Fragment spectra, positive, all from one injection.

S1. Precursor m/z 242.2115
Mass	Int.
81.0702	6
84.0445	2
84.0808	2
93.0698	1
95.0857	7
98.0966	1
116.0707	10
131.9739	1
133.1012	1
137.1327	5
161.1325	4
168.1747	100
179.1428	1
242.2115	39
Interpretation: Likely formula C14H27NO2 ([M+H]+, ion C14H28NO2+). Retention 220 s.

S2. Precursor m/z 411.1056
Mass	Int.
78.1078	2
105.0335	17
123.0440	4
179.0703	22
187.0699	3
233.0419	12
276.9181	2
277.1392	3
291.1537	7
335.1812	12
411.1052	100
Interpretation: Main product ions: 233.0419 C10H10NaO5+, 179.0703 C10H11O3+, 123.0440 C7H7O2+, 105.0335 C7H5O+. Composition C20H20NaO8+; not identified further. Retention 220 s.

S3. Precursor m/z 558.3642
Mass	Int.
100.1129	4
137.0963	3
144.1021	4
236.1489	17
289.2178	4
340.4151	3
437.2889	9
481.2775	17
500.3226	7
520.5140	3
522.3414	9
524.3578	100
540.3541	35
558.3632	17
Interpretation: Main product ions: 540.3541 C29H50NO8+, 522.3414 C29H48NO7+, 481.2775 C26H41O8+, 236.1489 C10H22NO5+. Ion C29H52NO9+; neutral C29H51NO9, RDBE 5; structure open. Retention 225 s.

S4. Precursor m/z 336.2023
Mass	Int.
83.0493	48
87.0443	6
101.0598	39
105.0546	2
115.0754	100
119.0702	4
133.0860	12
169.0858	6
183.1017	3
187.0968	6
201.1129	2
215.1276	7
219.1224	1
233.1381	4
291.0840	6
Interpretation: Likely formula C15H26O7 ([M+NH4]+, ion C15H30NO7+). Retention 227 s.

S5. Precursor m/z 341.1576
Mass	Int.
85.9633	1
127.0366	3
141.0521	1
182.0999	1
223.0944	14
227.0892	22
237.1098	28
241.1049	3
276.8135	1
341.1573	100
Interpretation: Assigned ions: 237.1098 C11H18NaO4+, 227.0892 C9H16NaO5+. Composition C15H26NaO7+; not identified further. Retention 227 s.

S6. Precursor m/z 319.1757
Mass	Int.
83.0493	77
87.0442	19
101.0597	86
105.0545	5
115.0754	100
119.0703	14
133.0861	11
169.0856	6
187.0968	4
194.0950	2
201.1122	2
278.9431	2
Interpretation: Main product ions: 115.0754 C6H11O2+, 101.0597 C5H9O2+, 87.0442 C4H7O2+, 83.0493 C5H7O+. Likely formula C15H26O7 ([M+H]+, ion C15H27O7+). Retention 227 s.

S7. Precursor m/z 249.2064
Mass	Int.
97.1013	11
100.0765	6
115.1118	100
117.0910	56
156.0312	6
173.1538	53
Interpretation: Peaks explained: 173.1538 C10H21O2+, 117.0910 C6H13O2+, 115.1118 C7H15O+, 97.1013 C7H13+. Likely formula C13H28O4 ([M+H]+, ion C13H29O4+). Retention 229 s.
Candidates for C13H28O4 [M+H]+, with the chance of each: Tri(propylene glycol) butyl ether, CCCCOCC(C)OCC(C)OCC(C)O 0.30; 2-[2-(2-butoxypropoxy)propoxy]propan-1-ol, CCCCOC(C)COC(C)COC(C)CO 0.08; 1-[1-(2-butoxypropoxy)propan-2-yloxy]propan-2-ol, CCCCOC(C)COCC(C)OCC(C)O 0.04; other 0.58

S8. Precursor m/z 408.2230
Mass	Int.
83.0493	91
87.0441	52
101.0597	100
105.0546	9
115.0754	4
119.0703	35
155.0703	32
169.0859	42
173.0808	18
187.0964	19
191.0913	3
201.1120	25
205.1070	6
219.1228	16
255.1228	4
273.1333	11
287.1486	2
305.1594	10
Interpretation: Likely formula C18H30O9 ([M+NH4]+, ion C18H34NO9+). Class: Carboxylic acids and derivatives. Retention 233 s.

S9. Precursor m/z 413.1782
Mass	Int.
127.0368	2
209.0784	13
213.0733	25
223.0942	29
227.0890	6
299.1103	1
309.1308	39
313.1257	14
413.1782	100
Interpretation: Likely formula C18H30O9 ([M+Na]+, ion C18H30NaO9+). Retention 233 s.
Candidates for C18H30O9 [M+Na]+, with the chance of each: CCOC(=O)CC(C)OC(=O)CC(C)OC(=O)CC(C)OC(=O)CC(C)O (in silico) 0.19; other 0.81

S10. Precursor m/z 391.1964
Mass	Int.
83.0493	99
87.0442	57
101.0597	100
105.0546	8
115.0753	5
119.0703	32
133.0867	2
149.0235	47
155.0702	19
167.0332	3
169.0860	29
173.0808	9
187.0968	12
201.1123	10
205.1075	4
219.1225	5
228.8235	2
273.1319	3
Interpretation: Fragments: 101.0597 C5H9O2+, 87.0442 C4H7O2+, 83.0493 C5H7O+. Likely formula C18H30O9 ([M+H]+, ion C18H31O9+). Class: Carboxylic acids and derivatives. Retention 233 s.

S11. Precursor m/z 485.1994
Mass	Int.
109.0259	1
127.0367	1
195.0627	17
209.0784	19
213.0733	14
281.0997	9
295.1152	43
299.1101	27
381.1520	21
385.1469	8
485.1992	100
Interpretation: Assigned ions: 381.1520 C17H26NaO8+, 299.1101 C12H20NaO7+, 295.1152 C13H20NaO6+, 213.0733 C8H14NaO5+, 209.0784 C9H14NaO4+, 195.0627 C8H12NaO4+. Likely formula C21H34O11 ([M+Na]+, ion C21H34NaO11+). Retention 238 s.
Candidates for C21H34O11 [M+Na]+, with the chance of each: COC(=O)CC(C)OC(=O)CC(C)OC(=O)CC(C)OC(=O)CC(C)OC(=O)CC(C)O (in silico) 0.23; other 0.77

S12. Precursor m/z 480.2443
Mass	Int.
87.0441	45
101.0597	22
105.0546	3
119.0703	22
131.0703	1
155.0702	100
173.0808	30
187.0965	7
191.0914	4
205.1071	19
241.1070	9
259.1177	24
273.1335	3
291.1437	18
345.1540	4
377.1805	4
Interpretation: Assigned ions: 259.1177 C12H19O6+, 173.0808 C8H13O4+, 155.0702 C8H11O3+, 119.0703 C5H11O3+, 101.0597 C5H9O2+, 87.0441 C4H7O2+. Likely formula C21H34O11 ([M+NH4]+, ion C21H38NO11+). Class: Carboxylic acids and derivatives. Retention 239 s.
Candidates for C21H34O11 [M+NH4]+, with the chance of each: COC(=O)CC(C)OC(=O)CC(C)OC(=O)CC(C)OC(=O)CC(C)OC(=O)CC(C)O (in silico) 0.18; other 0.82

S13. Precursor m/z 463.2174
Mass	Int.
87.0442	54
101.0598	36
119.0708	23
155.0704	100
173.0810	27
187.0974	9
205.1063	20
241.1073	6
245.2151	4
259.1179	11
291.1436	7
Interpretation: Fragment formulas: 173.0810 C8H13O4+, 155.0704 C8H11O3+, 101.0598 C5H9O2+, 87.0442 C4H7O2+. Likely formula C21H34O11 ([M+H]+, ion C21H35O11+). Retention 239 s.

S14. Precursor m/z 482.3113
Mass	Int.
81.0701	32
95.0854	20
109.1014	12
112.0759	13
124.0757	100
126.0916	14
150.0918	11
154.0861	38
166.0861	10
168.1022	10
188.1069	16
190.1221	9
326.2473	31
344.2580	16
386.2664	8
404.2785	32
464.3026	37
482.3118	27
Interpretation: Main product ions: 464.3026 C26H42NO6+, 154.0861 C8H12NO2+, 124.0757 C7H10NO+. Composition C26H44NO7+; not identified further. Class: Prenol lipids. Retention 242 s.

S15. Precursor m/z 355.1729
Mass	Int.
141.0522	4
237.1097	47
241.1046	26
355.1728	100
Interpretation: Main product ions: 241.1046 C10H18NaO5+, 237.1097 C11H18NaO4+. Likely formula C16H28O7 ([M+Na]+, ion C16H28NaO7+). Retention 243 s.
Candidates for C16H28O7 [M+Na]+, with the chance of each: COC(=O)C(OC(=O)C(OC(=O)C(O)C(C)C)C(C)C)C(C)C 0.09; CCCCC(O)C(=O)OC(=O)C(CCC)OC(=O)C(O)C(C)C 0.03; other 0.88

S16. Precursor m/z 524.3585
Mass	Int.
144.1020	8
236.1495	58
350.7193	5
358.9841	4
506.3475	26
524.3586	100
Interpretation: Peaks explained: 506.3475 C29H48NO6+, 236.1495 C10H22NO5+, 144.1020 C7H14NO2+. Best ion formula, uncertain: C29H50NO7+. Retention 243 s.

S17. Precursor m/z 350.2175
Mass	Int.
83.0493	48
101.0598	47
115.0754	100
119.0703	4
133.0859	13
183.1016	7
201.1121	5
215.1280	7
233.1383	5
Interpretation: Main product ions: 115.0754 C6H11O2+, 83.0493 C5H7O+. Likely formula C16H28O7 ([M+NH4]+, ion C16H32NO7+). Retention 244 s.

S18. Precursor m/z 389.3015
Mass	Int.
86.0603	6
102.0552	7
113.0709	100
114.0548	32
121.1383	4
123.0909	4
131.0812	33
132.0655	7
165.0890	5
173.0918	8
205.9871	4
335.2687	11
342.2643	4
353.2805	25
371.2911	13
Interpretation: Likely formula C20H40N2O5 ([M+H]+, ion C20H41N2O5+). Retention 244 s.

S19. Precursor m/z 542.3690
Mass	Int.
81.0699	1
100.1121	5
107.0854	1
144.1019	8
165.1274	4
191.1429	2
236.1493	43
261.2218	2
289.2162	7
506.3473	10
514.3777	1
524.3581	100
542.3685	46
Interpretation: Fragments: 524.3581 C29H50NO7+, 506.3473 C29H48NO6+, 289.2162 C19H29O2+, 236.1493 C10H22NO5+, 144.1019 C7H14NO2+, 100.1121 C6H14N+. Best ion formula, uncertain: C29H52NO8+. Retention 244 s.

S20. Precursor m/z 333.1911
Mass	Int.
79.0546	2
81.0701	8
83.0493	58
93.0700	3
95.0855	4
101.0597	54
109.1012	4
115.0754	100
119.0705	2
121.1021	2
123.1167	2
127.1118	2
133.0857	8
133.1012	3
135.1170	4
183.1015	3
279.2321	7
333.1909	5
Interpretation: Assigned ions: 133.0857 C6H13O3+, 115.0754 C6H11O2+, 109.1012 C8H13+, 101.0597 C5H9O2+, 83.0493 C5H7O+, 81.0701 C6H9+. Likely formula C16H28O7 ([M+H]+, ion C16H29O7+). Class: Fatty Acyls. Retention 245 s.

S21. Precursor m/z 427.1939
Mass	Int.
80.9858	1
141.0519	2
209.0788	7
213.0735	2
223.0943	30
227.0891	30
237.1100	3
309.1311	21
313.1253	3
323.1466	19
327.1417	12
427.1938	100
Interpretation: Fragments: 309.1311 C14H22NaO6+, 227.0891 C9H16NaO5+, 223.0943 C10H16NaO4+. Likely formula C19H32O9 ([M+Na]+, ion C19H32NaO9+). Retention 248 s.

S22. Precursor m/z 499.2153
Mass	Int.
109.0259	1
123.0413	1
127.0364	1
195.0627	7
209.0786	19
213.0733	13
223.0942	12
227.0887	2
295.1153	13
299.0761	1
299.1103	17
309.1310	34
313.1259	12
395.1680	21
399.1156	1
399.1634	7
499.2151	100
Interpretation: Peaks explained: 395.1680 C18H28NaO8+, 309.1310 C14H22NaO6+, 299.1103 C12H20NaO7+, 295.1153 C13H20NaO6+, 213.0733 C8H14NaO5+, 209.0786 C9H14NaO4+. Likely formula C22H36O11 ([M+Na]+, ion C22H36NaO11+). Retention 251 s.

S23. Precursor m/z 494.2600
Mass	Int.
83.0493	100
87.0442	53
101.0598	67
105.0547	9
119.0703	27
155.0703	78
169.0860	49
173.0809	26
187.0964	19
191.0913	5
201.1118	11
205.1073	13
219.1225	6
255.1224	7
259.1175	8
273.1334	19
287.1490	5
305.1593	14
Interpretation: Assigned ions: 155.0703 C8H11O3+, 101.0598 C5H9O2+, 83.0493 C5H7O+. Likely formula C22H36O11 ([M+NH4]+, ion C22H40NO11+). Class: Carboxylic acids and derivatives. Retention 251 s.

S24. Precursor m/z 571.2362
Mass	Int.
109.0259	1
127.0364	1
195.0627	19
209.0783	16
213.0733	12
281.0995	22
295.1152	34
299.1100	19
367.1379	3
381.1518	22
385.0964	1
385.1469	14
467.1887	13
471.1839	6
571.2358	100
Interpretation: Likely formula C25H40O13 ([M+Na]+, ion C25H40NaO13+). Class: Carboxylic acids and derivatives. Retention 255 s.
Candidates for C25H40O13 [M+Na]+, with the chance of each: COC(=O)CC(C)OC(=O)CC(C)OC(=O)CC(C)OC(=O)CC(C)OC(=O)CC(C)OC(=O)CC(C)O (in silico) 0.18; CCC(O)C(=O)OC(CC)C(=O)OC(CC)C(=O)OC(CC)C(=O)OC(CC)C(=O)OC(CC)C(=O)OC 0.04; other 0.78

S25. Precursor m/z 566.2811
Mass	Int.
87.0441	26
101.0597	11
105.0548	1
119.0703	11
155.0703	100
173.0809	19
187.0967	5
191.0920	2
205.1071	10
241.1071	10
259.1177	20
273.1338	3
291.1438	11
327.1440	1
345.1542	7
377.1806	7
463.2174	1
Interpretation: Peaks explained: 155.0703 C8H11O3+, 87.0441 C4H7O2+. Likely formula C25H40O13 ([M+NH4]+, ion C25H44NO13+). Retention 255 s.
Candidates for C25H40O13 [M+NH4]+, with the chance of each: COC(=O)CC(C)OC(=O)CC(C)OC(=O)CC(C)OC(=O)CC(C)OC(=O)CC(C)OC(=O)CC(C)O (in silico) 0.16; other 0.84

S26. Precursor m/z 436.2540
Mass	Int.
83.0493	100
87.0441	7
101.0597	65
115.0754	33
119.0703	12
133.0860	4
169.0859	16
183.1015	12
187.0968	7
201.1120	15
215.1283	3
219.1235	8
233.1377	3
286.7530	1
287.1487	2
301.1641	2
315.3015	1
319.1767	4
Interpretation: Assigned ions: 201.1120 C10H17O4+, 169.0859 C9H13O3+, 119.0703 C5H11O3+, 115.0754 C6H11O2+, 101.0597 C5H9O2+, 83.0493 C5H7O+. Likely formula C20H34O9 ([M+NH4]+, ion C20H38NO9+). Retention 262 s.

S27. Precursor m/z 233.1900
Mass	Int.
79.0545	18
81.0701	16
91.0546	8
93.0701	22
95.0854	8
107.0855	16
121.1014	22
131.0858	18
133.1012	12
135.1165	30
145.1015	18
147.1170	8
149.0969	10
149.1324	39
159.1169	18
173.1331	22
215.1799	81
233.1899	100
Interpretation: Assigned ions: 215.1799 C16H23+, 173.1331 C13H17+, 149.1324 C11H17+, 135.1165 C10H15+, 121.1014 C9H13+, 93.0701 C7H9+. Composition C16H25O+; not identified further. Retention 264 s.

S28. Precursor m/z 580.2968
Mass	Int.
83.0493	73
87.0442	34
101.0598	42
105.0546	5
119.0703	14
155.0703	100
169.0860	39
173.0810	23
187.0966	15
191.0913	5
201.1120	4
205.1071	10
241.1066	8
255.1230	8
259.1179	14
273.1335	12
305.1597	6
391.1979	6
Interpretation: Peaks explained: 169.0860 C9H13O3+, 155.0703 C8H11O3+, 101.0598 C5H9O2+, 83.0493 C5H7O+. Likely formula C26H42O13 ([M+NH4]+, ion C26H46NO13+). Class: Carboxylic acids and derivatives. Retention 266 s.

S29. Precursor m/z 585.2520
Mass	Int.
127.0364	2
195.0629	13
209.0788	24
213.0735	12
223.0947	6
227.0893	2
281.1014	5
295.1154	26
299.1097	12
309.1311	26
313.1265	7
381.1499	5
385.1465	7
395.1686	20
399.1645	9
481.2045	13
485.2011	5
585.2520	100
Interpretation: Fragment formulas: 309.1311 C14H22NaO6+, 299.1097 C12H20NaO7+, 295.1154 C13H20NaO6+, 213.0735 C8H14NaO5+, 209.0788 C9H14NaO4+, 195.0629 C8H12NaO4+. Likely formula C26H42O13 ([M+Na]+, ion C26H42NaO13+). Class: Carboxylic acids and derivatives. Retention 266 s.

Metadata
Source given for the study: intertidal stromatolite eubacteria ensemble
Acquired on: Q Exactive
Preparation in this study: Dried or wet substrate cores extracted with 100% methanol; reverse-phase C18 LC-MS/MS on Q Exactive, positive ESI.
Run details: method: C18 reverse phase, positive ESI, Q Exactive; extract: methanol (100%); core depth: top; material: stromatolite substrate core
Dataset: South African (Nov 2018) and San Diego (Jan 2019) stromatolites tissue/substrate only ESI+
